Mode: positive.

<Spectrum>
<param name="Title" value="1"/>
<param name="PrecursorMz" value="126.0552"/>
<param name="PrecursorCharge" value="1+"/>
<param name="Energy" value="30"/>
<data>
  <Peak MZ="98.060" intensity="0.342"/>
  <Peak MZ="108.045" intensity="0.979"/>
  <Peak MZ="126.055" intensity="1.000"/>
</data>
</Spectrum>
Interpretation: Composition C6H8NO2+; not identified further. (p = 0.99). Eluted at 2.0 min.
Fragment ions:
98.060 C5H8NO+ (CO lost)
108.045 C6H6NO+ (H2O lost)
126.055 precursor

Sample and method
Species: Homo sapiens
Acquired on: Thermo Q Exactive Plus Orbitrap
Method: HILIC, positive mode
Material: jejunum lumen supernatant
Time: time point 1
Run details: factor: Time point 1
Data set: Metabolomics Analysis of Time-Series Gastrointestinal Lumen Samples
Repository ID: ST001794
